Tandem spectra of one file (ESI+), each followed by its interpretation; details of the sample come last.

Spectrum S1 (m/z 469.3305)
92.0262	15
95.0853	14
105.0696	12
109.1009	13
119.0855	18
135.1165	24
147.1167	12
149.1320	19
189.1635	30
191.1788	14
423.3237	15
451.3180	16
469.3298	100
Ion formula C30H45O4+; adduct and structure open. Possibly formed in the source. Confidence 1.00.
Peaks:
m/z 92.0262 C6H4O+•
m/z 95.0853 C7H11+
m/z 105.0696 C8H9+
m/z 109.1009 C8H13+
m/z 119.0855 C9H11+
m/z 135.1165 C10H15+
m/z 147.1167 C11H15+
m/z 149.1320 C11H17+
m/z 189.1635 C14H21+
m/z 191.1788 C14H23+
m/z 469.3298 C30H45O4+ (precursor)

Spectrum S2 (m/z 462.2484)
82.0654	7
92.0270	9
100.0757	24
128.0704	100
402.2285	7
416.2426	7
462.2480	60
Ion C25H36NO7+, likely [M+H]+ of C25H35NO7; structure open. Confidence 0.94.
Peaks:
m/z 82.0654 C5H8N+
m/z 100.0757 C5H10NO+
m/z 128.0704 C6H10NO2+
m/z 402.2285 C23H32NO5+ (loss of C2H4O2)
m/z 416.2426 C24H34NO5+ (loss of CH2O2)
m/z 462.2480 C25H36NO7+ (precursor)

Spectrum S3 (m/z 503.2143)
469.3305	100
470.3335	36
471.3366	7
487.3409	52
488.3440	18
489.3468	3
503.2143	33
Unknown.

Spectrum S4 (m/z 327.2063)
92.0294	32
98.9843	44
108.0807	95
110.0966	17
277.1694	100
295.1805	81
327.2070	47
Ion C20H27N2O2+, likely [M+H]+ of C20H26N2O2; structure open. Confidence 0.98.
Peaks:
m/z 108.0807 C7H10N+
m/z 110.0966 C7H12N+
m/z 277.1694 C19H21N2+ (loss of CH6O2)
m/z 295.1805 C19H23N2O+ (loss of CH4O)
m/z 327.2070 C20H27N2O2+ (precursor)

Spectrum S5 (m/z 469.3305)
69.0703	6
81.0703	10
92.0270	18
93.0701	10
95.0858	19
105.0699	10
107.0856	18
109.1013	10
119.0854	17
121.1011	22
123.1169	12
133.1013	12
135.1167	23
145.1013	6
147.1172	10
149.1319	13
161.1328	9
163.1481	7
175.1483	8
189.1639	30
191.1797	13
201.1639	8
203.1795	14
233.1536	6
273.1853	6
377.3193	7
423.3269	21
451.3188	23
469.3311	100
Ion formula C30H45O4+; adduct and structure open. Possibly formed in the source. Confidence 1.00. Possibly an in-source product of S3.
Peaks:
m/z 69.0703 C5H9+
m/z 81.0703 C6H9+
m/z 93.0701 C7H9+
m/z 95.0858 C7H11+
m/z 105.0699 C8H9+
m/z 107.0856 C8H11+
m/z 109.1013 C8H13+
m/z 119.0854 C9H11+
m/z 121.1011 C9H13+
m/z 123.1169 C9H15+
m/z 133.1013 C10H13+
m/z 135.1167 C10H15+
m/z 145.1013 C11H13+
m/z 147.1172 C11H15+
m/z 149.1319 C11H17+
m/z 161.1328 C12H17+
m/z 163.1481 C12H19+
m/z 175.1483 C13H19+
m/z 189.1639 C14H21+
m/z 191.1797 C14H23+
m/z 201.1639 C15H21+
m/z 203.1795 C15H23+
m/z 233.1536 C15H21O2+
m/z 273.1853 C18H25O2+
m/z 377.3193 C28H41+ (loss of C2H4O4)
m/z 423.3269 C29H43O2+ (loss of CH2O2)
m/z 469.3311 C30H45O4+ (precursor)

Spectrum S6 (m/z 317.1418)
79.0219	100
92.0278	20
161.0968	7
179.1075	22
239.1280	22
No annotation.

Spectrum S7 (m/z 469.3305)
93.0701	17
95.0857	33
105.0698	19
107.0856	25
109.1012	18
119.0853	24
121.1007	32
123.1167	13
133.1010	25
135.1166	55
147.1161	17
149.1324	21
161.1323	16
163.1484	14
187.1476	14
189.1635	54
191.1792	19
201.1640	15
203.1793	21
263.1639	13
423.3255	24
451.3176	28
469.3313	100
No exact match. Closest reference: 3-Hydroxy-11-ursen-28,13-olide, CC1CCC23CCC4(C)C5(C)CCC6C(C)(C)C(O)CCC6(C)C5C=CC4(OC2=O)C3C1C ([M+H]+ 455.3520), shifted by +13.9793 (+O -H2). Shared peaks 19, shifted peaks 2. Likely C30H44O4, observed as [M+H]+. Treat the relationship as a lead only. May be an in-source fragment of S3.
Peaks:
m/z 93.0701 C7H9+
m/z 95.0857 C7H11+
m/z 105.0698 C8H9+
m/z 107.0856 C8H11+
m/z 109.1012 C8H13+
m/z 119.0853 C9H11+
m/z 121.1007 C9H13+
m/z 123.1167 C9H15+
m/z 133.1010 C10H13+
m/z 135.1166 C10H15+
m/z 147.1161 C11H15+
m/z 149.1324 C11H17+
m/z 161.1323 C12H17+
m/z 163.1484 C12H19+
m/z 187.1476 C14H19+
m/z 189.1635 C14H21+
m/z 191.1792 C14H23+
m/z 201.1640 C15H21+
m/z 203.1793 C15H23+
m/z 423.3255 C29H43O2+ (loss of CH2O2)
m/z 469.3313 C30H45O4+ (precursor)

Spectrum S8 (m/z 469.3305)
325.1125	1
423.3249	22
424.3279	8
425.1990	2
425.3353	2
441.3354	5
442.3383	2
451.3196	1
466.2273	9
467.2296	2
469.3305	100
Ion formula C30H45O4+; adduct and structure open. Possibly formed in the source. Confidence 0.98.
Peaks:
m/z 423.3249 C29H43O2+ (loss of CH2O2)
m/z 441.3354 C29H45O3+ (loss of CO)
m/z 451.3196 C30H43O3+ (loss of H2O)
m/z 469.3305 C30H45O4+ (precursor)

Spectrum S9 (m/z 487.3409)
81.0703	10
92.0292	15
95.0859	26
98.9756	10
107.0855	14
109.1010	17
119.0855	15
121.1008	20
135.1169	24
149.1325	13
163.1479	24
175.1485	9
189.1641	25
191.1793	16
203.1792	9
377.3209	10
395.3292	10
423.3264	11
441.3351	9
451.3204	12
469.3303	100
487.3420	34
Ion formula C30H47O5+; adduct and structure open. Confidence 1.00. Co-elutes with S3, which gives this ion as a fragment: possibly formed in the source.
Peaks:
m/z 81.0703 C6H9+
m/z 95.0859 C7H11+
m/z 107.0855 C8H11+
m/z 109.1010 C8H13+
m/z 119.0855 C9H11+
m/z 121.1008 C9H13+
m/z 135.1169 C10H15+
m/z 149.1325 C11H17+
m/z 163.1479 C12H19+
m/z 175.1485 C13H19+
m/z 189.1641 C14H21+
m/z 191.1793 C14H23+
m/z 203.1792 C15H23+
m/z 377.3209 C28H41+
m/z 423.3264 C29H43O2+ (loss of CH2O2 + H2O)
m/z 441.3351 C29H45O3+ (loss of CH2O2)
m/z 451.3204 C30H43O3+ (loss of 2 H2O)
m/z 469.3303 C30H45O4+ (loss of H2O)
m/z 487.3420 C30H47O5+ (precursor)

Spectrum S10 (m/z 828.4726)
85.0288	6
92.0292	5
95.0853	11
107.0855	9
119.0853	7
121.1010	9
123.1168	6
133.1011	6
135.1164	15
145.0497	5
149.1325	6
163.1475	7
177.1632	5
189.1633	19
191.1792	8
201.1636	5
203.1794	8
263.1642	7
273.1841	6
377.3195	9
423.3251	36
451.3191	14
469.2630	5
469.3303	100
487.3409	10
CC1CCC2(C(=O)OC3OC(CO)C(O)C(O)C3O)CCC3(C(=O)O)C(=CCC4C5(C)CCC(OC6OC(CO)C(O)C(O)C6O)C(C)(C)C5CCC43C)C2C1C or a close isomer (C42H66O15, [M+NH4]+). Confidence 0.93.
Candidates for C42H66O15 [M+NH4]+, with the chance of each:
CC1CCC2(C(=O)OC3OC(CO)C(O)C(O)C3O)CCC3(C(=O)O)C(=CCC4C5(C)CCC(OC6OC(CO)C(O)C(O)C6O)C(C)(C)C5CCC43C)C2C1C (0.07)
CC1(C)CCC2(C(=O)O)CCC3(C(=O)OC4OC(CO)C(O)C(O)C4O)C(=CCC4C5(C)CCC(OC6OC(CO)C(O)C(O)C6O)C(C)(C)C5CCC43C)C2C1 (0.04)
not listed (0.89)
Peaks:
m/z 85.0288 C4H5O2+
m/z 95.0853 C7H11+
m/z 107.0855 C8H11+
m/z 119.0853 C9H11+
m/z 121.1010 C9H13+
m/z 123.1168 C9H15+
m/z 133.1011 C10H13+
m/z 135.1164 C10H15+
m/z 145.0497 C6H9O4+
m/z 149.1325 C11H17+
m/z 163.1475 C12H19+
m/z 177.1632 C13H21+
m/z 189.1633 C14H21+
m/z 191.1792 C14H23+
m/z 201.1636 C15H21+
m/z 203.1794 C15H23+
m/z 263.1642 C16H23O3+
m/z 273.1841 C18H25O2+
m/z 377.3195 C28H41+
m/z 423.3251 C29H43O2+
m/z 469.2630 C21H41O11+
m/z 469.3303 C30H45O4+
m/z 487.3409 C30H47O5+

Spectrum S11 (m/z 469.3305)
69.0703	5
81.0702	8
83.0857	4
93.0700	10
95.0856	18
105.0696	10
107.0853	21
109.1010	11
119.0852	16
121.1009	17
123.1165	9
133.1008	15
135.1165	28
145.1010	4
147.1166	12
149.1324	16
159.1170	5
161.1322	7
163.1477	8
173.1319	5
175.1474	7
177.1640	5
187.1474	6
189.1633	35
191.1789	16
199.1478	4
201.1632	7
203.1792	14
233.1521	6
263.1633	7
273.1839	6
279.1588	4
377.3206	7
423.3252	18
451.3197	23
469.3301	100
Ion formula C30H45O4+; adduct and structure open. Possibly formed in the source. Confidence 1.00. Possibly an in-source product of S9.
Peaks:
m/z 69.0703 C5H9+
m/z 81.0702 C6H9+
m/z 83.0857 C6H11+
m/z 93.0700 C7H9+
m/z 95.0856 C7H11+
m/z 105.0696 C8H9+
m/z 107.0853 C8H11+
m/z 109.1010 C8H13+
m/z 119.0852 C9H11+
m/z 121.1009 C9H13+
m/z 123.1165 C9H15+
m/z 133.1008 C10H13+
m/z 135.1165 C10H15+
m/z 145.1010 C11H13+
m/z 147.1166 C11H15+
m/z 149.1324 C11H17+
m/z 159.1170 C12H15+
m/z 161.1322 C12H17+
m/z 163.1477 C12H19+
m/z 173.1319 C13H17+
m/z 175.1474 C13H19+
m/z 177.1640 C13H21+
m/z 187.1474 C14H19+
m/z 189.1633 C14H21+
m/z 191.1789 C14H23+
m/z 199.1478 C15H19+
m/z 201.1632 C15H21+
m/z 203.1792 C15H23+
m/z 263.1633 C16H23O3+
m/z 279.1588 C16H23O4+
m/z 377.3206 C28H41+ (loss of C2H4O4)
m/z 423.3252 C29H43O2+ (loss of CH2O2)
m/z 451.3197 C30H43O3+ (loss of H2O)
m/z 469.3301 C30H45O4+ (precursor)

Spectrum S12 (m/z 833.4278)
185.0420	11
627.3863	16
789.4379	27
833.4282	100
CC1CCC2(C(=O)OC3OC(CO)C(O)C(O)C3O)CCC3(C(=O)O)C(=CCC4C5(C)CCC(OC6OC(CO)C(O)C(O)C6O)C(C)(C)C5CCC43C)C2C1C or a close isomer (C42H66O15, [M+Na]+). Confidence 0.91.
Peaks:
m/z 185.0420 C6H10NaO5+
m/z 627.3863 C35H56NaO8+
m/z 789.4379 C41H66NaO13+ (loss of CO2)
m/z 833.4282 C42H66NaO15+ (precursor)

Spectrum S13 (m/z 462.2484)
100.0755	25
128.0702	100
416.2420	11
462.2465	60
Ion C25H36NO7+, likely [M+H]+ of C25H35NO7; structure open. Likely class: Prenol lipids. Confidence 0.94.
Peaks:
m/z 100.0755 C5H10NO+
m/z 128.0702 C6H10NO2+
m/z 416.2420 C24H34NO5+ (loss of CH2O2)
m/z 462.2465 C25H36NO7+ (precursor)

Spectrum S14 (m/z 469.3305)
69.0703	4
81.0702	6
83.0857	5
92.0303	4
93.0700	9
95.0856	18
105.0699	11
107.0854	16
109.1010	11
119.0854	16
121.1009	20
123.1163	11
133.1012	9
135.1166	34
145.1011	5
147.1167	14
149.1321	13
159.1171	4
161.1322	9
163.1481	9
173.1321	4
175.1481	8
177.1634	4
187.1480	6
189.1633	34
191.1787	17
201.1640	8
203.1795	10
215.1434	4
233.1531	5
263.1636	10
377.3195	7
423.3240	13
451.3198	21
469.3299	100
Ion formula C30H45O4+; adduct and structure open. Possibly formed in the source. Confidence 1.00.
Peaks:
m/z 69.0703 C5H9+
m/z 81.0702 C6H9+
m/z 83.0857 C6H11+
m/z 93.0700 C7H9+
m/z 95.0856 C7H11+
m/z 105.0699 C8H9+
m/z 107.0854 C8H11+
m/z 109.1010 C8H13+
m/z 119.0854 C9H11+
m/z 121.1009 C9H13+
m/z 123.1163 C9H15+
m/z 133.1012 C10H13+
m/z 135.1166 C10H15+
m/z 145.1011 C11H13+
m/z 147.1167 C11H15+
m/z 149.1321 C11H17+
m/z 159.1171 C12H15+
m/z 161.1322 C12H17+
m/z 163.1481 C12H19+
m/z 173.1321 C13H17+
m/z 175.1481 C13H19+
m/z 177.1634 C13H21+
m/z 187.1480 C14H19+
m/z 189.1633 C14H21+
m/z 191.1787 C14H23+
m/z 201.1640 C15H21+
m/z 203.1795 C15H23+
m/z 215.1434 C15H19O+
m/z 233.1531 C15H21O2+
m/z 263.1636 C16H23O3+
m/z 377.3195 C28H41+ (loss of C2H4O4)
m/z 451.3198 C30H43O3+ (loss of H2O)
m/z 469.3299 C30H45O4+ (precursor)

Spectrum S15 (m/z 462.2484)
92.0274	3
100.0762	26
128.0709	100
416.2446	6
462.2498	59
Ion C25H36NO7+, likely [M+H]+ of C25H35NO7; structure open. Likely class: Prenol lipids. Confidence 0.94.
Peaks:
m/z 100.0762 C5H10NO+
m/z 128.0709 C6H10NO2+
m/z 416.2446 C24H34NO5+ (loss of CH2O2)
m/z 462.2498 C25H36NO7+ (precursor)

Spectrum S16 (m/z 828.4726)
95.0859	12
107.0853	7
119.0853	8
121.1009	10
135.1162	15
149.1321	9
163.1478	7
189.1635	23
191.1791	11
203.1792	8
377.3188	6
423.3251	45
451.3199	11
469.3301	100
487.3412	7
CC1CCC2(C(=O)OC3OC(CO)C(O)C(O)C3O)CCC3(C(=O)O)C(=CCC4C5(C)CCC(OC6OC(CO)C(O)C(O)C6O)C(C)(C)C5CCC43C)C2C1C or a close isomer (C42H66O15, [M+NH4]+). Likely class: Prenol lipids. Confidence 0.94.
Candidates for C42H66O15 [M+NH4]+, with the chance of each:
CC1CCC2(C(=O)OC3OC(CO)C(O)C(O)C3O)CCC3(C(=O)O)C(=CCC4C5(C)CCC(OC6OC(CO)C(O)C(O)C6O)C(C)(C)C5CCC43C)C2C1C (0.07)
CC1(C)CCC2(C(=O)O)CCC3(C(=O)OC4OC(CO)C(O)C(O)C4O)C(=CCC4C5(C)CCC(OC6OC(CO)C(O)C(O)C6O)C(C)(C)C5CCC43C)C2C1 (0.04)
not listed (0.89)
Peaks:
m/z 95.0859 C7H11+
m/z 107.0853 C8H11+
m/z 119.0853 C9H11+
m/z 121.1009 C9H13+
m/z 135.1162 C10H15+
m/z 149.1321 C11H17+
m/z 163.1478 C12H19+
m/z 189.1635 C14H21+
m/z 191.1791 C14H23+
m/z 203.1792 C15H23+
m/z 423.3251 C29H43O2+
m/z 451.3199 C30H43O3+
m/z 469.3301 C30H45O4+
m/z 487.3412 C30H47O5+

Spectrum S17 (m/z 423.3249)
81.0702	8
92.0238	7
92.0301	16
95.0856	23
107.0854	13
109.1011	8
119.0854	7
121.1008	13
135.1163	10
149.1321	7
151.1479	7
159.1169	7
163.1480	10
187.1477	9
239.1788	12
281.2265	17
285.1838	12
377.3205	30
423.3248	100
Ion formula probably C29H43O2+. Possibly formed in the source. Confidence 0.86.
Peaks:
m/z 81.0702 C6H9+
m/z 95.0856 C7H11+
m/z 107.0854 C8H11+
m/z 109.1011 C8H13+
m/z 119.0854 C9H11+
m/z 121.1008 C9H13+
m/z 135.1163 C10H15+
m/z 149.1321 C11H17+
m/z 151.1479 C11H19+
m/z 159.1169 C12H15+
m/z 163.1480 C12H19+
m/z 187.1477 C14H19+
m/z 239.1788 C18H23+
m/z 281.2265 C21H29+
m/z 377.3205 C28H41+ (loss of CH2O2)
m/z 423.3248 C29H43O2+ (precursor)

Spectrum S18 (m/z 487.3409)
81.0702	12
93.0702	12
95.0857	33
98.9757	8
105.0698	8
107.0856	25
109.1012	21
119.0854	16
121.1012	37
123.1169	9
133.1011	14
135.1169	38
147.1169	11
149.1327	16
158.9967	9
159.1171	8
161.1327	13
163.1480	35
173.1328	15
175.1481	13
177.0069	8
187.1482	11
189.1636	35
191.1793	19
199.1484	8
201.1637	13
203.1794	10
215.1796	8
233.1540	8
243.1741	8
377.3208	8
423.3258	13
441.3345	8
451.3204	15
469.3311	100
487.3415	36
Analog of Platanic acid (CC(=O)C1CCC2(C(=O)O)CCC3(C)C(CCC4C5(C)CCC(O)C(C)(C)C5CCC43C)C12); mass difference +27.9949, +CO. 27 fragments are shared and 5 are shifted. So [M+H]+ of C30H46O5. The scaffold is a hypothesis.
Peaks:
m/z 81.0702 C6H9+
m/z 93.0702 C7H9+
m/z 95.0857 C7H11+
m/z 105.0698 C8H9+
m/z 107.0856 C8H11+
m/z 109.1012 C8H13+
m/z 119.0854 C9H11+
m/z 121.1012 C9H13+
m/z 123.1169 C9H15+
m/z 133.1011 C10H13+
m/z 135.1169 C10H15+
m/z 147.1169 C11H15+
m/z 149.1327 C11H17+
m/z 159.1171 C12H15+
m/z 161.1327 C12H17+
m/z 163.1480 C12H19+
m/z 173.1328 C13H17+
m/z 175.1481 C13H19+
m/z 187.1482 C14H19+
m/z 189.1636 C14H21+
m/z 191.1793 C14H23+
m/z 201.1637 C15H21+
m/z 203.1794 C15H23+
m/z 215.1796 C16H23+
m/z 233.1540 C15H21O2+
m/z 243.1741 C17H23O+
m/z 377.3208 C28H41+
m/z 423.3258 C29H43O2+ (loss of CH2O2 + H2O)
m/z 451.3204 C30H43O3+ (loss of 2 H2O)
m/z 469.3311 C30H45O4+ (loss of H2O)
m/z 487.3415 C30H47O5+ (precursor)
